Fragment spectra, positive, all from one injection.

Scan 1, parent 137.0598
mass=83.013;height=5 "C4H3O2+ (C4H6 lost)"
mass=83.050;height=14 "C5H7O+ (C3H2O lost)"
mass=91.055;height=9 "C7H7+ (CH2O2 lost)"
mass=93.070;height=17 "C7H9+ (CO2 lost)"
mass=95.050;height=5 "C6H7O+ (C2H2O lost)"
mass=95.086;height=5
mass=97.048;height=7
mass=97.065;height=10
mass=111.008;height=10
mass=111.044;height=100 "C6H7O2+ (C2H2 lost)"
mass=111.081;height=6
mass=121.029;height=6 "C7H5O2+ (CH4 lost)"
mass=121.048;height=7
mass=121.076;height=10
The ion is C8H9O2+. Estimated probability 1.00. Retention time: 480 s.

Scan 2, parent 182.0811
mass=91.055;height=22 "C7H7+ (C2H5NO3 lost)"
mass=95.050;height=9 "C6H7O+ (C3H5NO2 lost)"
mass=110.060;height=21 "C6H8NO+ (C3H4O2 lost)"
mass=119.049;height=34 "C8H7O+ (CH5NO2 lost)"
mass=123.044;height=41 "C7H7O2+ (C2H5NO lost)"
mass=136.076;height=100 "C8H10NO+ (CH2O2 lost)"
mass=140.071;height=6 "C7H10NO2+ (C2H2O lost)"
mass=144.029;height=7
mass=147.044;height=18 "C9H7O2+ (H2O + NH3 lost)"
mass=154.086;height=29 "C8H12NO2+ (CO lost)"
mass=164.071;height=15 "C9H10NO2+ (H2O lost)"
mass=165.055;height=27 "C9H9O3+ (NH3 lost)"
mass=180.066;height=15
mass=182.081;height=85 "C9H12NO3+ precursor"
The ion is C9H12NO3+. Estimated probability 1.00. Retention time: 480 s.

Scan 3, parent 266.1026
mass=110.060;height=36 "C6H8NO+"
mass=134.060;height=34 "C8H8NO+"
mass=162.055;height=18 "C9H8NO2+"
mass=164.070;height=33 "C9H10NO2+"
mass=176.071;height=48 "C10H10NO2+ (C3H6O3 lost)"
mass=188.070;height=39 "C11H10NO2+ (C2H6O3 lost)"
mass=202.107;height=20
mass=204.065;height=31 "C11H10NO3+ (C2H6O2 lost)"
mass=206.081;height=36 "C11H12NO3+ (C2H4O2 lost)"
mass=220.133;height=21
mass=224.092;height=66 "C11H14NO4+ (C2H2O lost)"
mass=230.081;height=20 "C13H12NO3+ (2 H2O lost)"
mass=248.092;height=77 "C13H14NO4+ (H2O lost)"
mass=266.102;height=100 "C13H16NO5+ precursor"
The ion is C13H16NO5+. Estimated probability 1.00. Retention time: 482 s.

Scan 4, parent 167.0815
mass=70.066;height=37 "C4H8N+ (C4H3NO2 lost)"
mass=81.070;height=22 "C6H9+ (C2H2N2O2 lost)"
mass=85.040;height=100 "C3H5N2O+ (C5H6O lost)"
mass=97.076;height=17 "C5H9N2+ (C3H2O2 lost)"
mass=98.060;height=20 "C5H8NO+ (C3H3NO lost)"
mass=109.065;height=26 "C7H9O+ (CH2N2O lost)"
mass=111.044;height=21 "C6H7O2+ (C2H4N2 lost)"
mass=113.035;height=50 "C4H5N2O2+ (C4H6 lost)"
mass=113.108;height=23
mass=123.081;height=18
mass=125.071;height=85 "C6H9N2O+ (C2H2O lost)"
mass=129.996;height=69
mass=137.035;height=18 "C6H5N2O2+ (C2H6 lost)"
mass=141.012;height=40
The ion is C8H11N2O2+. Estimated probability 0.98. Retention time: 485 s.

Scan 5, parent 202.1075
mass=73.065;height=16 "C4H9O+"
mass=85.029;height=14 "C4H5O2+"
mass=86.097;height=15
mass=91.055;height=21 "C7H7+"
mass=100.076;height=9
mass=101.079;height=12
mass=103.039;height=18 "C4H7O3+ (C5H9NO lost)"
mass=113.024;height=10 "C5H5O3+ (C4H11NO lost)"
mass=125.079;height=10
mass=127.039;height=100 "C6H7O3+ (C3H9NO lost)"
mass=131.992;height=13
mass=143.007;height=17
mass=143.090;height=21
mass=185.099;height=11
The ion is C9H16NO4+. Estimated probability 0.97. Retention time: 487 s.

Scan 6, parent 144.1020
mass=72.081;height=100 "C4H10N+ (C3H4O2 lost)"
mass=84.045;height=53 "C4H6NO+ (C3H8O lost)"
mass=98.060;height=1
mass=98.097;height=2
mass=116.071;height=2
mass=117.070;height=1
mass=126.001;height=1
mass=129.996;height=2
mass=130.050;height=4
mass=144.102;height=11 "C7H14NO2+ precursor"
The ion is C7H14NO2+. Estimated probability 1.00. Retention time: 487 s.

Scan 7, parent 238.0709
mass=79.055;height=9 "C6H7+"
mass=80.050;height=22 "C5H6N+"
mass=106.065;height=29 "C7H8N+"
mass=108.045;height=100 "C6H6NO+"
mass=132.044;height=27 "C8H6NO+"
mass=134.060;height=20 "C8H8NO+"
mass=136.039;height=9 "C7H6NO2+"
mass=148.076;height=9 "C9H10NO+ (C2H2O4 lost)"
mass=150.055;height=21 "C8H8NO2+ (C3H4O3 lost)"
mass=160.039;height=9 "C9H6NO2+ (C2H6O3 lost)"
mass=164.071;height=11 "C9H10NO2+ (C2H2O3 lost)"
mass=178.050;height=47 "C9H8NO3+ (C2H4O2 lost)"
mass=192.065;height=17 "C10H10NO3+ (CH2O2 lost)"
mass=206.045;height=11 "C10H8NO4+ (CH4O lost)"
Ion C11H12NO5+, likely [M+H]+ of C11H11NO5; structure open. Estimated probability 0.82. Retention time: 495 s.

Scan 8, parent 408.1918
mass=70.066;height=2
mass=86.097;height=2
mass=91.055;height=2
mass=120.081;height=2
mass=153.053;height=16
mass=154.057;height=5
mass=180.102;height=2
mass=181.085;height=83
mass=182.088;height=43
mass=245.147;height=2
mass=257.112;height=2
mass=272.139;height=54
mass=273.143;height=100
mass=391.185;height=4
No annotation. Retention time: 497 s.

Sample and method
Organism listed for the study: Streptomyces
Mass spectrometer: Q Exactive
Extract: methanol
Genotype: wild type
Study: Comparative genomics metabolomics analysis of Streptomyces species
